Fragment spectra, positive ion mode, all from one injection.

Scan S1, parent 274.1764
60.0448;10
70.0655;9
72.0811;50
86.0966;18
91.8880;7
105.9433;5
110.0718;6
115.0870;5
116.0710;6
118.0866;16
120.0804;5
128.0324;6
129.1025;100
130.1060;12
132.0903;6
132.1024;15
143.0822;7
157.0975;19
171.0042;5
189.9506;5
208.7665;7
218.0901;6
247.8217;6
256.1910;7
C12H24N3O4+; most likely C12H23N3O4 as [M+H]+. No structure assigned. tR 49 s.
Assigned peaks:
- 157.0975 = C7H13N2O2+
- 143.0822 = C6H11N2O2+
- 132.1024 = C6H14NO2+
- 129.1025 = C6H13N2O+
- 120.0804 = C8H10N+
- 118.0866 = C5H12NO2+
- 116.0710 = C5H10NO2+
- 115.0870 = C5H11N2O+
- 110.0718 = C5H8N3+
- 86.0966 = C5H12N+
- 72.0811 = C4H10N+
- 70.0655 = C4H8N+
- 60.0448 = C2H6NO+
Chance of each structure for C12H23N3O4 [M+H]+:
- 0.45 Gly-Val-Val, CC(C)C(NC(=O)C(NC(=O)CN)C(C)C)C(=O)O
- 0.05 Val-Gly-Val, CC(C)C(N)C(=O)NCC(=O)NC(C(=O)O)C(C)C
- 0.50 none of these

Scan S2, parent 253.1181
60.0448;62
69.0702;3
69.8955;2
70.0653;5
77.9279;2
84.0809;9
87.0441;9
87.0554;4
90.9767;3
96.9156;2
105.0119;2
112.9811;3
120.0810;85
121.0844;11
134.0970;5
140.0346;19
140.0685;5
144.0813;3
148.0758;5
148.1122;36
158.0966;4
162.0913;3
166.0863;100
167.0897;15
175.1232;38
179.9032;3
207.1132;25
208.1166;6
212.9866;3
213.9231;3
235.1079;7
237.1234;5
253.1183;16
[M+H]+ of C12H16N2O4. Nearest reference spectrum Ser-phe, NC(CO)C(=O)NC(Cc1ccccc1)C(=O)O; the fit is partial, so an isomer is as likely. Compound class: Organic acids and derivatives > Carboxylic acids and derivatives. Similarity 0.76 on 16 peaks. tR 49 s.
Assigned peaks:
- 253.1183 = C12H17N2O4+ (precursor)
- 235.1079 = C12H15N2O3+ (H2O lost)
- 207.1132 = C11H15N2O2+ (CH2O2 lost)
- 166.0863 = C9H12NO2+ (C3H5NO2 lost)
- 162.0913 = C10H12NO+ (C2H5NO3 lost)
- 144.0813 = C10H10N+
- 120.0810 = C8H10N+
- 87.0554 = C3H7N2O+
- 84.0809 = C5H10N+
- 70.0653 = C4H8N+
- 69.0702 = C5H9+
- 60.0448 = C2H6NO+

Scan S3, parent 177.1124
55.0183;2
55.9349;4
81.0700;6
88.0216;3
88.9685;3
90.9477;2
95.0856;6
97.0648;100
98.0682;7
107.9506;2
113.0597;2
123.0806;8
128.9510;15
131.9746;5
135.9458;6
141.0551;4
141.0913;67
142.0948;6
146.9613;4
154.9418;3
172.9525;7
C8H17O4+; most likely C8H16O4 as [M+H]+. No structure assigned. tR 43 s.
Assigned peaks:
- 141.0913 = C8H13O2+ (2 H2O lost)
- 123.0806 = C8H11O+ (3 H2O lost)
- 97.0648 = C6H9O+ (C2H8O3 lost)
- 95.0856 = C7H11+ (CH6O4 lost)
- 81.0700 = C6H9+ (C2H8O4 lost)
Chance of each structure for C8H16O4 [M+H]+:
- 0.18 CC(O)C1(O)CCC(O)OC1C (in silico)
- 0.04 2,3-Dihydropyrenophorolic acid, CC(O)CCC(O)CCC(=O)O
- 0.78 none of these

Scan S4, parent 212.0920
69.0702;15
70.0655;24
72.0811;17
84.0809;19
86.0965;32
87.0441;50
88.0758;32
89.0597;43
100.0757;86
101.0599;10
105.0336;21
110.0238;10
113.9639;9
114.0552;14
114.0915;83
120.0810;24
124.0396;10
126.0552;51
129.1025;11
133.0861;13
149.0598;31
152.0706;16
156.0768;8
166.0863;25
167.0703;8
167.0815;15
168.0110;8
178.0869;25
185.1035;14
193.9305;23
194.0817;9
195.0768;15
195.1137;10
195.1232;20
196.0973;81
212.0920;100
Ion formula C10H14NO4+; adduct and structure open. tR 31 s.
Assigned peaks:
- 212.0920 = C10H14NO4+ (precursor)
- 194.0817 = C10H12NO3+ (H2O lost)
- 167.0703 = C9H11O3+ (CH3NO lost)
- 166.0863 = C9H12NO2+ (CH2O2 lost)
- 152.0706 = C8H10NO2+ (C2H4O2 lost)
- 149.0598 = C9H9O2+ (CH5NO2 lost)
- 126.0552 = C6H8NO2+ (C4H6O2 lost)
- 124.0396 = C6H6NO2+ (C4H8O2 lost)
- 120.0810 = C8H10N+ (C2H4O4 lost)
- 114.0915 = C6H12NO+ (C4H2O3 lost)
- 114.0552 = C5H8NO2+ (C5H6O2 lost)
- 110.0238 = C5H4NO2+
- 105.0336 = C7H5O+
- 101.0599 = C5H9O2+
- 100.0757 = C5H10NO+
- 89.0597 = C4H9O2+
- 88.0758 = C4H10NO+
- 87.0441 = C4H7O2+
- 84.0809 = C5H10N+
- 72.0811 = C4H10N+
- 70.0655 = C4H8N+
- 69.0702 = C5H9+

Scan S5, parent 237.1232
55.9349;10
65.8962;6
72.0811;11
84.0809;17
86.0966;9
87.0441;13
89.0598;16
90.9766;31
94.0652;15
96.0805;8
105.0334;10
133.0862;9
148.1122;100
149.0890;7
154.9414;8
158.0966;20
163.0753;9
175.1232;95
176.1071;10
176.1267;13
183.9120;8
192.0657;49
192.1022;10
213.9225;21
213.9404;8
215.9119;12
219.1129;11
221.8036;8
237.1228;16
Ion formula C12H17N2O3+; adduct and structure open. tR 48 s.
Assigned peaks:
- 237.1228 = C12H17N2O3+ (precursor)
- 219.1129 = C12H15N2O2+ (H2O lost)
- 192.1022 = C11H14NO2+ (CH3NO lost)
- 192.0657 = C10H10NO3+ (C2H7N lost)
- 176.1071 = C11H14NO+ (CH3NO2 lost)
- 175.1232 = C11H15N2+ (CH2O3 lost)
- 163.0753 = C10H11O2+ (C2H6N2O lost)
- 158.0966 = C11H12N+ (CH5NO3 lost)
- 148.1122 = C10H14N+ (C2H3NO3 lost)
- 105.0334 = C7H5O+
- 96.0805 = C6H10N+
- 94.0652 = C6H8N+
- 87.0441 = C4H7O2+
- 86.0966 = C5H12N+
- 84.0809 = C5H10N+
- 72.0811 = C4H10N+

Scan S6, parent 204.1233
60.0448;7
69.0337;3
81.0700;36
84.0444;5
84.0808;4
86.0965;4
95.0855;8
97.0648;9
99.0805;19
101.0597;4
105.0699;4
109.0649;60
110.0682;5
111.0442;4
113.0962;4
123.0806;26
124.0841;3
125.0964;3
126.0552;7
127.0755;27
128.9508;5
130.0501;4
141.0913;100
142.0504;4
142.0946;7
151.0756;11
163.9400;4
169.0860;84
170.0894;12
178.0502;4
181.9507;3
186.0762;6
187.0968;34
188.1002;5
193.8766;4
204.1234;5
Ion formula C9H18NO4+; adduct and structure open. tR 49 s.
Assigned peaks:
- 204.1234 = C9H18NO4+ (precursor)
- 187.0968 = C9H15O4+ (NH3 lost)
- 169.0860 = C9H13O3+ (H2O + NH3 lost)
- 151.0756 = C9H11O2+ (2 H2O + NH3 lost)
- 141.0913 = C8H13O2+ (CH5NO2 lost)
- 127.0755 = C7H11O2+ (C2H7NO2 lost)
- 123.0806 = C8H11O+ (CH7NO3 lost)
- 111.0442 = C6H7O2+ (C3H11NO2 lost)
- 109.0649 = C7H9O+ (C2H9NO3 lost)
- 99.0805 = C6H11O+
- 97.0648 = C6H9O+
- 95.0855 = C7H11+
- 81.0700 = C6H9+

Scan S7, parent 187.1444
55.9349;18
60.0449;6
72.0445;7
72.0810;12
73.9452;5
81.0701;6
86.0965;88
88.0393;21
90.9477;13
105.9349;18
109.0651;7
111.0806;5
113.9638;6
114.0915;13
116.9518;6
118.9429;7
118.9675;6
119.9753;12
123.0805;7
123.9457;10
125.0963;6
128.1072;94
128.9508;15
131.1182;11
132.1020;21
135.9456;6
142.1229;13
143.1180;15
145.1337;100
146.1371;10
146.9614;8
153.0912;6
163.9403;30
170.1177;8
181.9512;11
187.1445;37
Tentative: N-(5-acetamidopentyl)acetamide (C9H18N2O2, [M+H]+), CC(=O)NCCCCCNC(C)=O, or a close isomer. (Carboxylic acids and derivatives). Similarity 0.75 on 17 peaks. tR 43 s.
Assigned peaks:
- 187.1445 = C9H19N2O2+ (precursor)
- 145.1337 = C7H17N2O+ (C2H2O lost)
- 131.1182 = C6H15N2O+ (C3H4O lost)
- 128.1072 = C7H14NO+ (C2H5NO lost)
- 114.0915 = C6H12NO+ (C3H7NO lost)
- 86.0965 = C5H12N+
- 72.0445 = C3H6NO+
- 60.0449 = C2H6NO+

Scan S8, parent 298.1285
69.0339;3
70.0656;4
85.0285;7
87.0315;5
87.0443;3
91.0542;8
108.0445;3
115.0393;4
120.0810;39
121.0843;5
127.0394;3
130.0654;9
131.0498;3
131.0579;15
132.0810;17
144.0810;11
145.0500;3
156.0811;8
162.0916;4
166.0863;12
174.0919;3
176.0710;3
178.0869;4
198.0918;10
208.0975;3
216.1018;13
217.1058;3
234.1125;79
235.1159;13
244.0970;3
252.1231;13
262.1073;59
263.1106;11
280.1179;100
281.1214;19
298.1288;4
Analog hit: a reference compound | O=CC(NC(Cc1ccccc1)C(=O)O)C(O)C(O)C(O)CO | [M+H]+ | delta -30.0106 | -CH2O. Ion C14H20NO6+, neutral C14H19NO6. The scaffold is a hypothesis. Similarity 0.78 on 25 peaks. tR 34 s.
Assigned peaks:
- 298.1288 = C14H20NO6+ (precursor)
- 280.1179 = C14H18NO5+ (H2O lost)
- 262.1073 = C14H16NO4+ (2 H2O lost)
- 252.1231 = C13H18NO4+ (CH2O2 lost)
- 244.0970 = C14H14NO3+ (3 H2O lost)
- 234.1125 = C13H16NO3+ (CH2O2 + H2O lost)
- 216.1018 = C13H14NO2+ (CH6O4 lost)
- 208.0975 = C11H14NO3+ (C3H6O3 lost)
- 198.0918 = C13H12NO+
- 178.0869 = C10H12NO2+
- 174.0919 = C11H12NO+
- 166.0863 = C9H12NO2+
- 162.0916 = C10H12NO+
- 156.0811 = C11H10N+
- 144.0810 = C10H10N+
- 132.0810 = C9H10N+
- 131.0498 = C9H7O+
- 130.0654 = C9H8N+
- 127.0394 = C6H7O3+
- 120.0810 = C8H10N+
- 91.0542 = C7H7+
- 87.0443 = C4H7O2+
- 85.0285 = C4H5O2+
- 69.0339 = C4H5O+

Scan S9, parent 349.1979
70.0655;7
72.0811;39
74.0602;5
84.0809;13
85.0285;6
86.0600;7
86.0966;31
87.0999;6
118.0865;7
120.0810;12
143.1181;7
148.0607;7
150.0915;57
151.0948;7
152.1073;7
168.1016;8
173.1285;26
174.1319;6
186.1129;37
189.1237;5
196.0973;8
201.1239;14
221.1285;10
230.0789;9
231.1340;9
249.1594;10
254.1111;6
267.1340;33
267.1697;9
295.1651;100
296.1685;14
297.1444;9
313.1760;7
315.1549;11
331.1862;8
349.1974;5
C15H29N2O7+; most likely C15H28N2O7 as [M+H]+. No structure assigned. Likely class: Carboxylic acids and derivatives. tR 33 s.
Assigned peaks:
- 349.1974 = C15H29N2O7+ (precursor)
- 331.1862 = C15H27N2O6+ (H2O lost)
- 315.1549 = C14H23N2O6+ (CH6O lost)
- 313.1760 = C15H25N2O5+ (2 H2O lost)
- 297.1444 = C14H21N2O5+ (CH8O2 lost)
- 295.1651 = C15H23N2O4+ (3 H2O lost)
- 267.1697 = C14H23N2O3+ (CH6O4 lost)
- 267.1340 = C13H19N2O4+ (C2H10O3 lost)
- 249.1594 = C14H21N2O2+
- 231.1340 = C10H19N2O4+
- 221.1285 = C12H17N2O2+
- 201.1239 = C9H17N2O3+
- 189.1237 = C8H17N2O3+
- 186.1129 = C9H16NO3+
- 173.1285 = C8H17N2O2+
- 168.1016 = C9H14NO2+
- 152.1073 = C9H14NO+
- 150.0915 = C9H12NO+
- 148.0607 = C5H10NO4+
- 143.1181 = C7H15N2O+
- 120.0810 = C8H10N+
- 118.0865 = C5H12NO2+
- 86.0966 = C5H12N+
- 86.0600 = C4H8NO+
- 85.0285 = C4H5O2+
- 84.0809 = C5H10N+
- 74.0602 = C3H8NO+
- 72.0811 = C4H10N+
- 70.0655 = C4H8N+

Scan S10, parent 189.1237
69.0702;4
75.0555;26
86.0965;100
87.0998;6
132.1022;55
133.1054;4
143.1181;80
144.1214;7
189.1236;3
C8H17N2O3+; most likely C8H16N2O3 as [M+H]+. No structure assigned. Likely class: Carboxylic acids and derivatives. tR 33 s.
Assigned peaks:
- 189.1236 = C8H17N2O3+ (precursor)
- 143.1181 = C7H15N2O+ (CH2O2 lost)
- 132.1022 = C6H14NO2+ (C2H3NO lost)
- 86.0965 = C5H12N+
- 75.0555 = C2H7N2O+
- 69.0702 = C5H9+
Chance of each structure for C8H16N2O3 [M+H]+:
- 0.15 Gly-Ile, CCC(C)C(NC(=O)CN)C(=O)O
- 0.12 Gly-Leu, CC(C)CC(NC(=O)CN)C(=O)O
- 0.73 none of these

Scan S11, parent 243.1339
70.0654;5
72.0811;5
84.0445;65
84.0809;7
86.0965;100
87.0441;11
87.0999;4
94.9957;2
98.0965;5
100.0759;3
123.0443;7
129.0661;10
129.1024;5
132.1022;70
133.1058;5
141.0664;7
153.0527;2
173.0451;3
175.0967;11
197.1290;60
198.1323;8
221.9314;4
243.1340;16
Ion formula C11H19N2O4+; adduct and structure open. Likely class: Carboxylic acids and derivatives. tR 40 s.
Assigned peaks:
- 243.1340 = C11H19N2O4+ (precursor)
- 197.1290 = C10H17N2O2+ (CH2O2 lost)
- 175.0967 = C8H15O4+ (C3H4N2 lost)
- 141.0664 = C6H9N2O2+
- 132.1022 = C6H14NO2+
- 129.1024 = C6H13N2O+
- 129.0661 = C5H9N2O2+
- 123.0443 = C7H7O2+
- 98.0965 = C6H12N+
- 87.0441 = C4H7O2+
- 86.0965 = C5H12N+
- 84.0809 = C5H10N+
- 84.0445 = C4H6NO+
- 72.0811 = C4H10N+
- 70.0654 = C4H8N+

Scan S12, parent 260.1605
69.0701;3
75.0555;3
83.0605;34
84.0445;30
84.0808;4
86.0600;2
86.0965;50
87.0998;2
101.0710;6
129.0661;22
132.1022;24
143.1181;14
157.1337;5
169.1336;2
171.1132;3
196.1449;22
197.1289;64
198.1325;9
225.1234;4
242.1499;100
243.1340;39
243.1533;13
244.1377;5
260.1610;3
C11H22N3O4+; most likely C11H21N3O4 as [M+H]+. No structure assigned. Likely class: Carboxylic acids and derivatives. tR 32 s.
Assigned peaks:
- 260.1610 = C11H22N3O4+ (precursor)
- 243.1340 = C11H19N2O4+ (NH3 lost)
- 242.1499 = C11H20N3O3+ (H2O lost)
- 225.1234 = C11H17N2O3+ (H2O + NH3 lost)
- 197.1289 = C10H17N2O2+ (CH5NO2 lost)
- 196.1449 = C10H18N3O+ (CH2O2 + H2O lost)
- 157.1337 = C8H17N2O+
- 143.1181 = C7H15N2O+
- 132.1022 = C6H14NO2+
- 129.0661 = C5H9N2O2+
- 101.0710 = C4H9N2O+
- 86.0965 = C5H12N+
- 84.0445 = C4H6NO+
- 83.0605 = C4H7N2+
Chance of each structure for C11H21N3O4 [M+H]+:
- 0.10 Gln-Ile, CCC(C)C(NC(=O)C(N)CCC(N)=O)C(=O)O
- 0.06 Gln-Leu, CC(C)CC(NC(=O)C(N)CCC(N)=O)C(=O)O
- 0.84 none of these

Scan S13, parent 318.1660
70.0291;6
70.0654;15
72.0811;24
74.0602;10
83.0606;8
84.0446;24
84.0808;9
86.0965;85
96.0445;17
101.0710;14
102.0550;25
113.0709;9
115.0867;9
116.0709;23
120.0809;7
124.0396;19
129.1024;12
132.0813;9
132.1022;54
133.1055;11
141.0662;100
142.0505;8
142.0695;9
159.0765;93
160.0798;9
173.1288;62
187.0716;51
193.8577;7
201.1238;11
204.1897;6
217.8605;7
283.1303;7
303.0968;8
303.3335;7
C13H24N3O6+; most likely C13H23N3O6 as [M+H]+. No structure assigned. tR 51 s.
Assigned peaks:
- 201.1238 = C9H17N2O3+
- 187.0716 = C7H11N2O4+
- 173.1288 = C8H17N2O2+
- 159.0765 = C6H11N2O3+
- 142.0505 = C6H8NO3+
- 141.0662 = C6H9N2O2+
- 132.1022 = C6H14NO2+
- 132.0813 = C9H10N+
- 129.1024 = C6H13N2O+
- 124.0396 = C6H6NO2+
- 120.0809 = C8H10N+
- 116.0709 = C5H10NO2+
- 115.0867 = C5H11N2O+
- 113.0709 = C5H9N2O+
- 102.0550 = C4H8NO2+
- 101.0710 = C4H9N2O+
- 96.0445 = C5H6NO+
- 86.0965 = C5H12N+
- 84.0808 = C5H10N+
- 84.0446 = C4H6NO+
- 83.0606 = C4H7N2+
- 74.0602 = C3H8NO+
- 72.0811 = C4H10N+
- 70.0654 = C4H8N+
- 70.0291 = C3H4NO+

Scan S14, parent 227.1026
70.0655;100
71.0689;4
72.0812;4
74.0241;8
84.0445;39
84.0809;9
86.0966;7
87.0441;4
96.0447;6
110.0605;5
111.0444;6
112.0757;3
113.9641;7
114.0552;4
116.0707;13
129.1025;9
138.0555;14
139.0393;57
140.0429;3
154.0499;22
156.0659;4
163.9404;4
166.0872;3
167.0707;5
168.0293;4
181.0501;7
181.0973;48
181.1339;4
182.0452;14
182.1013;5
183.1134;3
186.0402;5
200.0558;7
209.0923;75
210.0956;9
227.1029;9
C10H15N2O4+; most likely C10H14N2O4 as [M+H]+. No structure assigned. Likely class: Carboxylic acids and derivatives. tR 35 s.
Assigned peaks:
- 227.1029 = C10H15N2O4+ (precursor)
- 209.0923 = C10H13N2O3+ (H2O lost)
- 182.0452 = C8H8NO4+ (C2H7N lost)
- 181.0973 = C9H13N2O2+ (CH2O2 lost)
- 181.0501 = C9H9O4+ (CH6N2 lost)
- 168.0293 = C7H6NO4+ (C3H9N lost)
- 167.0707 = C9H11O3+ (CH4N2O lost)
- 154.0499 = C7H8NO3+ (C3H7NO lost)
- 139.0393 = C7H7O3+ (C3H8N2O lost)
- 138.0555 = C7H8NO2+ (C3H7NO2 lost)
- 129.1025 = C6H13N2O+ (C4H2O3 lost)
- 116.0707 = C5H10NO2+
- 114.0552 = C5H8NO2+
- 111.0444 = C6H7O2+
- 110.0605 = C6H8NO+
- 96.0447 = C5H6NO+
- 86.0966 = C5H12N+
- 84.0809 = C5H10N+
- 84.0445 = C4H6NO+
- 74.0241 = C2H4NO2+
- 72.0812 = C4H10N+
- 70.0655 = C4H8N+

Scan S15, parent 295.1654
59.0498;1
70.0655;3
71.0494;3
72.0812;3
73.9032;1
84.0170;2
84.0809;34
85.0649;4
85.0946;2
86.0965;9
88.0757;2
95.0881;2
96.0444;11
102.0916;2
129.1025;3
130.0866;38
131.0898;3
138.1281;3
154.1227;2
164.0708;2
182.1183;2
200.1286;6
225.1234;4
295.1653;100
Ion formula C15H23N2O4+; adduct and structure open. Likely class: Carboxylic acids and derivatives. tR 39 s.
Assigned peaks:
- 295.1653 = C15H23N2O4+ (precursor)
- 225.1234 = C11H17N2O3+ (C4H6O lost)
- 200.1286 = C10H18NO3+ (C5H5NO lost)
- 182.1183 = C10H16NO2+
- 164.0708 = C9H10NO2+
- 154.1227 = C9H16NO+
- 138.1281 = C9H16N+
- 130.0866 = C6H12NO2+
- 129.1025 = C6H13N2O+
- 102.0916 = C5H12NO+
- 96.0444 = C5H6NO+
- 88.0757 = C4H10NO+
- 86.0965 = C5H12N+
- 85.0649 = C5H9O+
- 84.0809 = C5H10N+
- 72.0812 = C4H10N+
- 71.0494 = C4H7O+
- 70.0655 = C4H8N+

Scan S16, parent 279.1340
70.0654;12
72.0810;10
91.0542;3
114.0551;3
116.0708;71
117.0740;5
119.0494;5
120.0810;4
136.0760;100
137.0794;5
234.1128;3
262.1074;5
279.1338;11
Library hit: tyrosyl-proline; C14H18N2O4; [M+H]+; NC(Cc1ccc(O)cc1)C(=O)N1CCCC1C(=O)O. Compound class: Organic acids and derivatives / Carboxylic acids and derivatives. tR 38 s.
Assigned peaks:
- 279.1338 = C14H19N2O4+ (precursor)
- 262.1074 = C14H16NO4+ (NH3 lost)
- 234.1128 = C13H16NO3+ (CH3NO lost)
- 136.0760 = C8H10NO+ tyrosine immonium
- 120.0810 = C8H10N+ phenylalanine immonium
- 119.0494 = C8H7O+
- 116.0708 = C5H10NO2+ from *N1CCCC1C(=O)O
- 114.0551 = C5H8NO2+ from *N1CCCC1C(=O)O
- 91.0542 = C7H7+ benzyl/tropylium
- 72.0810 = C4H10N+
- 70.0654 = C4H8N+ pyrrolinium (proline/pyrrolidine immonium)

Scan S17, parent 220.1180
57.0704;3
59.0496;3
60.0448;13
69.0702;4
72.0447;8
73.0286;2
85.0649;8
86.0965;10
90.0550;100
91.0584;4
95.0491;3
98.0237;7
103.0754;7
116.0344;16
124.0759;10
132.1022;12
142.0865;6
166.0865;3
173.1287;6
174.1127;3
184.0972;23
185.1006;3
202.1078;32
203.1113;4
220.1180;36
Neutral formula C9H17NO5 ([M+H]+); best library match pantothenic acid, SMILES OC(=O)CCNC(=O)C(O)C(C)(C)CO. Class: Organooxygen compounds. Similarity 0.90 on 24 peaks. tR 34 s.
Assigned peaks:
- 220.1180 = C9H18NO5+ (precursor)
- 202.1078 = C9H16NO4+ (H2O lost)
- 184.0972 = C9H14NO3+ (2 H2O lost)
- 174.1127 = C8H16NO3+ (CH2O2 lost)
- 166.0865 = C9H12NO2+ (3 H2O lost)
- 142.0865 = C7H12NO2+ (C2H6O3 lost)
- 124.0759 = C7H10NO+ (C2H8O4 lost)
- 116.0344 = C4H6NO3+ from *C(=O)NCCC(=O)O
- 103.0754 = C5H11O2+ from *C(O)C(C)(C)CO
- 98.0237 = C4H4NO2+
- 95.0491 = C6H7O+
- 90.0550 = C3H8NO2+
- 86.0965 = C5H12N+
- 85.0649 = C5H9O+
- 73.0286 = C3H5O2+
- 72.0447 = C3H6NO+
- 69.0702 = C5H9+
- 59.0496 = C3H7O+
- 57.0704 = C4H9+

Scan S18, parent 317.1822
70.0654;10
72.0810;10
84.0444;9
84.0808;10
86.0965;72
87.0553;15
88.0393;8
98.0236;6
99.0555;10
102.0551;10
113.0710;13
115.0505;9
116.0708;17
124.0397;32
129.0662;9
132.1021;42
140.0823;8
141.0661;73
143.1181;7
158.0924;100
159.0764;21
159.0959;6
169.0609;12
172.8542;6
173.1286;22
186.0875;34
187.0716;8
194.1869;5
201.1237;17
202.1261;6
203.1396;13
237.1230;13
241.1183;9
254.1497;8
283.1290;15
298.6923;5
C13H25N4O5+; most likely C13H24N4O5 as [M+H]+. No structure assigned. Likely class: Polypeptides. tR 46 s.
Assigned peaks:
- 254.1497 = C12H20N3O3+ (CH5NO2 lost)
- 241.1183 = C11H17N2O4+ (C2H8N2O lost)
- 237.1230 = C12H17N2O3+ (CH8N2O2 lost)
- 203.1396 = C9H19N2O3+
- 201.1237 = C9H17N2O3+
- 187.0716 = C7H11N2O4+
- 186.0875 = C7H12N3O3+
- 173.1286 = C8H17N2O2+
- 169.0609 = C7H9N2O3+
- 159.0764 = C6H11N2O3+
- 158.0924 = C6H12N3O2+
- 143.1181 = C7H15N2O+
- 141.0661 = C6H9N2O2+
- 140.0823 = C6H10N3O+
- 132.1021 = C6H14NO2+
- 129.0662 = C5H9N2O2+
- 124.0397 = C6H6NO2+
- 116.0708 = C5H10NO2+
- 115.0505 = C4H7N2O2+
- 113.0710 = C5H9N2O+
- 102.0551 = C4H8NO2+
- 99.0555 = C4H7N2O+
- 98.0236 = C4H4NO2+
- 88.0393 = C3H6NO2+
- 87.0553 = C3H7N2O+
- 86.0965 = C5H12N+
- 84.0808 = C5H10N+
- 84.0444 = C4H6NO+
- 72.0810 = C4H10N+
- 70.0654 = C4H8N+
Chance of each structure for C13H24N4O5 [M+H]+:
- 0.11 Asn-Ala-Ile, CCC(C)C(NC(=O)C(C)NC(=O)C(N)CC(N)=O)C(=O)O
- 0.11 Asn-Ala-Leu, CC(C)CC(NC(=O)C(C)NC(=O)C(N)CC(N)=O)C(=O)O
- 0.78 none of these
